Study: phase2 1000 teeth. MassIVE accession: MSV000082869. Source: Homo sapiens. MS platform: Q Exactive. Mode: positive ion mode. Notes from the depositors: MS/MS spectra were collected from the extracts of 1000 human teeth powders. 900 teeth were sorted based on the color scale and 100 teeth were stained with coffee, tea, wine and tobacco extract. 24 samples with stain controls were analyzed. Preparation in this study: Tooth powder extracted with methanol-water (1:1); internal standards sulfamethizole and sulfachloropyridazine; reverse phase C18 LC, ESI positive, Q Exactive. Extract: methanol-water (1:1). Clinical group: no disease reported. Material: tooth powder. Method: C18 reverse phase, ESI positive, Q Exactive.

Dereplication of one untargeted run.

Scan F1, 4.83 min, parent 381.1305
#1 113.0592/1 = C6H9O2+
#2 135.0440/16 = C8H7O2+
#3 145.0644/1 = C10H9O+
#4 153.0550/2 = C8H9O3+
#5 155.0163/2
#6 163.0749/1 = C10H11O2+
#7 174.0288/11 = C8H7NaO3+•
#8 175.0365/14 = C8H8NaO3+
#9 184.0426/2
#10 207.1015/11 = C12H15O3+
#11 229.0834/23 = C12H14NaO3+
#12 233.0784/4 = C11H14NaO4+
#13 381.1299/100 = C20H22NaO6+ precursor
Interpretation: C20H22NaO6+; most likely C20H22O6 as [M+Na]+. No structure assigned. (p = 0.97)

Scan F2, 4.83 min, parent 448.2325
#1 121.0283/47 = C7H5O2+
#2 139.0389/19 = C7H7O3+
#3 147.0804/6 = C10H11O+
#4 175.0753/27 = C11H11O2+
#5 193.0858/100 = C11H13O3+
#6 313.1064/6
Interpretation: Composition C24H34NO7+; not identified further. Class: Benzene and substituted derivatives. (p = 0.93)

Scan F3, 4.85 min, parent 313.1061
#1 121.0283/100 = C7H5O2+
#2 133.0283/5 = C8H5O2+
#3 139.0388/10
#4 147.0803/16 = C10H11O+
#5 175.0753/19 = C11H11O2+
#6 193.0858/22 = C11H13O3+
Interpretation: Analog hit: 7,8,2'-Trihydroxyflavone | O=c1cc(-c2ccccc2O)oc2c(O)c(O)ccc12 | [M+H]+ | delta +42.0470 | +C3H6. (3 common, 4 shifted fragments) Formula C18H16O5, [M+H]+. Treat the relationship as a lead only.

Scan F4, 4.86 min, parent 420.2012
#1 113.0596/5 = C6H9O2+
#2 121.0283/49 = C7H5O2+
#3 139.0389/22 = C7H7O3+
#4 147.0803/6 = C10H11O+
#5 175.0753/28 = C11H11O2+
#6 193.0858/100 = C11H13O3+
#7 313.1065/4
Interpretation: Tentative composition C22H30NO7+. (p = 0.81)

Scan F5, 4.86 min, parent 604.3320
#1 89.0597/19 = C4H9O2+
#2 113.0596/73 = C6H9O2+
#3 133.0858/23 = C6H13O3+
#4 163.1116/26 = C11H15O+
#5 173.0959/11 = C12H13O+
#6 191.1064/100 = C12H15O2+
#7 217.1222/16 = C14H17O2+
#8 219.1017/31 = C13H15O3+
#9 219.1365/9
#10 235.1327/9 = C14H19O3+
#11 263.1274/16 = C15H19O4+
#12 281.1378/33 = C15H21O5+
#13 325.1641/10 = C17H25O6+
#14 369.1906/51 = C19H29O7+
Interpretation: Tentative composition C29H50NO12+. (p = 0.59)

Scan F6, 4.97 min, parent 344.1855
#1 207.0438/4
#2 239.0701/22
#3 253.0856/5
#4 254.0934/11 = C16H14O3+•
#5 257.0805/33 = C15H13O4+ (loss of C5H13N)
#6 263.1062/11 = C18H15O2+ (loss of C2H11NO2)
#7 271.0959/16 = C16H15O4+ (loss of C4H11N)
#8 286.1194/100 = C17H18O4+•
#9 295.1321/8 = C19H19O3+ (loss of CH7NO)
Interpretation: C20H26NO4+; most likely C20H22O4 as [M+NH4]+. No structure assigned. (p = 0.99).
Structure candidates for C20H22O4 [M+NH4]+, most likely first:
Dehydrodieugenol, C=CCc1cc(OC)c(O)c(-c2cc(CC=C)cc(OC)c2O)c1, p=0.49
C=CCc1cc(OC)c(O)cc1-c1cc(O)c(OC)cc1CC=C, p=0.05
C=CCc1cc(OC)c(O)c(-c2cc(CC=C)c(O)c(OC)c2)c1, p=0.05
C=CCc1cc(O)c(O)c(-c2cc(CC=C)cc(OC)c2OC)c1, p=0.03
C=CCc1cc(-c2cc(CC=C)c(O)c(OC)c2)cc(OC)c1O, p=0.03
other, p=0.35

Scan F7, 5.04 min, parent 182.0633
#1 91.0542/30 = C7H7+ (loss of C2H5NOS)
#2 106.0651/100 = C7H8N+ (loss of C2H4OS)
#3 108.0444/4 = C6H6NO+ (loss of C3H6S)
#4 108.0567/6
#5 109.0648/7 = C7H9O+ (loss of C2H3NS)
#6 121.0522/5
#7 132.0807/8 = C9H10N+ (loss of H2OS)
#8 133.0885/6
#9 134.0964/62 = C9H12N+ (loss of OS)
#10 154.0321/51 = C7H8NOS+ (loss of C2H4)
#11 182.0633/17 = C9H12NOS+ precursor
Interpretation: C9H12NOS+; most likely C9H11NOS as [M+H]+. No structure assigned. (p = 0.84)

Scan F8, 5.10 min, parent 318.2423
#1 109.1011/3 = C8H13+
#2 137.0960/11 = C9H13O+
#3 154.1225/3 = C9H16NO+
#4 194.1538/5 = C12H20NO+
#5 206.1539/40 = C13H20NO+
#6 290.2110/6 = C18H28NO2+ (loss of C2H4)
#7 318.2422/100 = C20H32NO2+ precursor
Interpretation: Composition C20H32NO2+; not identified further. (p = 0.99)

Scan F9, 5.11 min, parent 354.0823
#1 91.0541/26 = C7H7+
#2 106.0651/7 = C7H8N+
#3 109.0647/34 = C7H9O+
#4 119.0603/11
#5 154.0321/9 = C7H8NOS+
#6 155.0160/100 = C7H7O2S+
#7 182.0633/6 = C9H12NOS+
Interpretation: Composition C16H20NO4S2+; not identified further. (p = 0.98)

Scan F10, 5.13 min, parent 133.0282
#1 77.0388/12 = C6H5+ (loss of C2O2)
#2 95.0491/9
#3 105.0335/100 = C7H5O+ (loss of CO)
#4 105.0698/16
#5 133.0284/12 = C8H5O2+ precursor
Interpretation: Composition C8H5O2+; not identified further. (p = 1.00).
Structure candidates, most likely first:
2-carboxybenzaldehyde, O=Cc1ccccc1C(=O)O as [M+H-H2O]+, p=0.05
pentalene-1,6-dione, O=c1ccc2ccc(=O)c1=2 as [M+H]+, p=0.05
bicyclo[4.2.0]octa-1(8),3,5-triene-2,7-dione, O=c1cccc2c(=O)cc1-2 as [M+H]+, p=0.04
pentalene-1,4-dione, O=c1ccc2c(=O)ccc1=2 as [M+H]+, p=0.04
other, p=0.82

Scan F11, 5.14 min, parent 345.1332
#1 121.0283/36 = C7H5O2+
#2 135.0439/18 = C8H7O2+
#3 139.0388/29 = C7H7O3+
#4 175.0753/6 = C11H11O2+
#5 193.0858/100 = C11H13O3+
#6 207.1014/6 = C12H15O3+
Interpretation: C19H21O6+; most likely C19H20O6 as [M+H]+. No structure assigned. (p = 0.73)

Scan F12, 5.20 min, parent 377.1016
#1 279.0647/6 = C17H11O4+ (loss of C5H6O2)
#2 303.1010/6 = C20H15O3+ (loss of C2H2O3)
#3 313.0850/6 = C21H13O3+ (loss of CH2O2 + H2O)
#4 320.0675/18 = C19H12O5+•
#5 321.0756/25 = C19H13O5+ (loss of C3H4O)
#6 331.0958/20 = C21H15O4+ (loss of CH2O2)
#7 341.0807/5 = C22H13O4+ (loss of 2 H2O)
#8 349.1069/100 = C21H17O5+ (loss of CO)
#9 359.0911/44 = C22H15O5+ (loss of H2O)
#10 377.1018/73 = C22H17O6+ precursor
Interpretation: Composition C22H17O6+; not identified further. (p = 1.00)

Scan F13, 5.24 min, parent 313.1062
#1 121.0283/100 = C7H5O2+
#2 133.0283/5 = C8H5O2+
#3 139.0388/10
#4 147.0803/15 = C10H11O+
#5 175.0753/18 = C11H11O2+
#6 193.0858/22 = C11H13O3+
Interpretation: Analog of 7,8,2'-Trihydroxyflavone (O=c1cc(-c2ccccc2O)oc2c(O)c(O)ccc12); mass difference +42.0470, +C3H6. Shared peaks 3, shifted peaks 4. Ion C18H17O5+, neutral C18H16O5. The scaffold is a hypothesis.

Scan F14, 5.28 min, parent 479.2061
#1 121.0282/14 = C7H5O2+
#2 139.0388/13 = C7H7O3+
#3 147.0802/7 = C10H11O+
#4 175.0752/21 = C11H11O2+
#5 193.0858/12 = C11H13O3+
#6 197.0594/100 = C13H9O2+
#7 215.0700/7 = C13H11O3+
#8 265.1430/7 = C15H21O4+
#9 269.1167/45 = C17H17O3+
Interpretation: Formula only (level 4): ion C28H31O7+; adduct uncertain.

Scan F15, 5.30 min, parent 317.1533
#1 91.0542/5 = C7H7+
#2 244.0880/24 = C18H12O+•
#3 252.0929/7
#4 255.0800/5 = C19H11O+ (loss of C3H10O)
#5 256.0878/5
#6 257.0959/31 = C19H13O+ (loss of C3H8O)
#7 257.1320/14 = C20H17+ (loss of C2H4O2)
#8 261.0908/6 = C18H13O2+ (loss of C4H8)
#9 267.1163/7 = C21H15+ (loss of CH6O2)
#10 268.0880/5
#11 270.1035/14 = C20H14O+•
#12 276.1140/54 = C19H16O2+•
#13 283.1112/11 = C21H15O+ (loss of CH6O)
#14 285.1269/100 = C21H17O+ (loss of CH4O)
Interpretation: Composition C22H21O2+; not identified further. (p = 0.90)

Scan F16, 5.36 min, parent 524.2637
#1 113.0596/5 = C6H9O2+
#2 121.0283/6 = C7H5O2+
#3 123.0439/8 = C7H7O2+
#4 139.0388/5 = C7H7O3+
#5 175.0752/10 = C11H11O2+
#6 193.0859/9 = C11H13O3+
#7 197.0595/75 = C13H9O2+
#8 215.0701/9 = C13H11O3+
#9 265.1431/35 = C15H21O4+
#10 269.1168/100 = C17H17O3+
Interpretation: Precursor ion composition C30H38NO7+; no structure assigned.

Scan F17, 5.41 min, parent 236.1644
#1 113.0596/5 = C6H9O2+
#2 151.0627/20 = C8H9NO2+•
#3 166.0862/44 = C9H12NO2+ (loss of C5H10)
#4 221.1410/2
#5 236.1644/100 = C14H22NO2+ precursor
Interpretation: Composition C14H22NO2+; not identified further. Class: Benzene and substituted derivatives. (p = 1.00)

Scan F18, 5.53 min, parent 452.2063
#1 135.0439/50 = C8H7O2+
#2 153.0545/8 = C8H9O3+
#3 197.0596/100 = C13H9O2+
#4 207.1015/67 = C12H15O3+
#5 215.0701/10 = C13H11O3+
#6 269.1169/91 = C17H17O3+
Interpretation: Tentative composition C26H30NO6+. (p = 0.52)

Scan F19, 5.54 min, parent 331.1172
#1 121.0284/45 = C7H5O2+
#2 139.0389/35 = C7H7O3+
#3 175.0755/8 = C11H11O2+
#4 193.0859/100 = C11H13O3+
Interpretation: C18H19O6+; most likely C18H18O6 as [M+H]+. No structure assigned. Class: Benzene and substituted derivatives. (p = 0.97).
Structure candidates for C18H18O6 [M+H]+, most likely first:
3-(2-hydroxybenzoyl)oxybutyl 2-hydroxybenzoate, CC(CCOC(=O)c1ccccc1O)OC(=O)c1ccccc1O, p=0.05
2-[1-(2-carboxyphenoxy)butoxy]benzoic acid, CCCC(Oc1ccccc1C(=O)O)Oc1ccccc1C(=O)O, p=0.05
other, p=0.90

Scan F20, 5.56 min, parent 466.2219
#1 135.0439/27 = C8H7O2+
#2 153.0545/4 = C8H9O3+
#3 197.0596/79 = C13H9O2+
#4 207.1015/48 = C12H15O3+
#5 215.0701/8 = C13H11O3+
#6 269.1168/100 = C17H17O3+
Interpretation: Tentative composition C27H32NO6+. (p = 0.52)

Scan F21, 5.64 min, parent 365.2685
#1 93.0699/14 = C7H9+
#2 107.0855/16 = C8H11+
#3 119.0855/43 = C9H11+
#4 131.0854/26 = C10H11+
#5 145.1011/29 = C11H13+
#6 175.1480/13 = C13H19+
#7 189.1637/100 = C14H21+
#8 199.1480/22 = C15H19+
#9 213.1638/23
#10 215.1794/23 = C16H23+
#11 283.2415/67 = C21H31+ (loss of CH6O4)
#12 301.2520/97 = C21H33O+ (loss of CH2O2 + H2O)
#13 319.2627/77 = C21H35O2+ (loss of CH2O2)
#14 365.2681/74 = C22H37O4+ precursor
Interpretation: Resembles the [M+H]+ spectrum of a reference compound (CC(C(=O)Oc1ccccc1)C1CCC2C3C(O)CC4CC(O)CCC4(C)C3CCC12C, m/z 441.2999); the precursor differs by -C6H4. 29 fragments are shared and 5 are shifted. Ion C22H37O4+, neutral C22H36O4. The link is tentative.

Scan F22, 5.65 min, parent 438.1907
#1 121.0283/9 = C7H5O2+
#2 135.0439/23 = C8H7O2+
#3 147.0803/6 = C10H11O+
#4 153.0545/22 = C8H9O3+
#5 165.0547/4 = C9H9O3+
#6 175.0753/26 = C11H11O2+
#7 197.0596/100 = C13H9O2+
#8 207.1015/51 = C12H15O3+
#9 215.0700/8 = C13H11O3+
#10 269.1168/74 = C17H17O3+
Interpretation: C25H28NO6+; most likely C25H24O6 as [M+NH4]+. No structure assigned. Class: Benzene and substituted derivatives. (p = 0.96)

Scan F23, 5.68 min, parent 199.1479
#1 91.0542/25 = C7H7+
#2 105.0698/21 = C8H9+ (loss of C7H10)
#3 107.0854/3 = C8H11+ (loss of C7H8)
#4 119.0855/2 = C9H11+ (loss of C6H8)
#5 121.1011/4 = C9H13+ (loss of C6H6)
#6 129.0697/4 = C10H9+ (loss of C5H10)
#7 143.0854/20 = C11H11+ (loss of C4H8)
#8 157.1012/12 = C12H13+ (loss of C3H6)
#9 171.1169/1 = C13H15+ (loss of C2H4)
#10 199.1479/100 = C15H19+ precursor
Interpretation: Composition C15H19+; not identified further. (p = 1.00) Possibly an in-source product of F21.

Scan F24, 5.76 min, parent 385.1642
#1 121.0283/60 = C7H5O2+
#2 139.0388/36 = C7H7O3+
#3 147.0803/8 = C10H11O+
#4 151.0389/12 = C8H7O3+
#5 175.0753/59 = C11H11O2+
#6 193.0858/100 = C11H13O3+
#7 197.0595/7 = C13H9O2+
#8 247.1326/21 = C15H19O3+
#9 385.1642/8 = C22H25O6+ precursor
Interpretation: Composition C22H25O6+; not identified further. (p = 0.95)

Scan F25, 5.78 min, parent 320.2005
#1 83.0856/25 = C6H11+
#2 89.0597/7
#3 105.0699/13 = C8H9+
#4 109.1011/15 = C8H13+
#5 113.0596/5
#6 143.0856/4 = C11H11+
#7 157.1014/5 = C12H13+
#8 194.0957/4 = C14H12N+
#9 199.1479/21 = C15H19+
#10 220.1121/40 = C16H14N+
#11 246.1273/7 = C18H16N+ (loss of C4H10O)
#12 302.1897/100 = C22H24N+ (loss of H2O)
#13 320.2002/32 = C22H26NO+ precursor
Interpretation: C22H26NO+; most likely C22H25NO as [M+H]+. No structure assigned. (p = 0.84)

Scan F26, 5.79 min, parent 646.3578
#1 113.0597/100 = C6H9O2+
#2 121.1012/7 = C9H13+
#3 127.0753/4 = C7H11O2+
#4 135.0803/12 = C9H11O+
#5 152.0708/6 = C8H10NO2+
#6 180.1018/12 = C10H14NO2+
#7 192.1017/4 = C11H14NO2+
#8 193.1585/9 = C13H21O+
#9 203.1431/8 = C14H19O+
#10 221.1537/10 = C14H21O2+
#11 249.1481/5 = C15H21O3+
#12 381.1906/6 = C20H29O7+
#13 399.2017/4 = C20H31O8+
#14 646.3573/14 = C35H52NO10+ precursor
Interpretation: Composition C35H52NO10+; not identified further. (p = 0.93)

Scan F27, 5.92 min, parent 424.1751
#1 121.0283/20 = C7H5O2+
#2 139.0389/19 = C7H7O3+
#3 175.0754/4 = C11H11O2+
#4 193.0859/100 = C11H13O3+
#5 197.0596/26 = C13H9O2+
#6 269.1169/12 = C17H17O3+
Interpretation: Tentative composition C24H26NO6+. (p = 0.89)

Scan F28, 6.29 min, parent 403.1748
#1 121.0283/57 = C7H5O2+
#2 123.0439/4 = C7H7O2+
#3 129.0181/5 = C5H5O4+
#4 139.0388/34 = C7H7O3+
#5 147.0803/5 = C10H11O+
#6 151.0389/5 = C8H7O3+
#7 175.0752/16 = C11H11O2+
#8 193.0858/100 = C11H13O3+
Interpretation: C22H27O7+; most likely C22H26O7 as [M+H]+. No structure assigned. (p = 0.89)
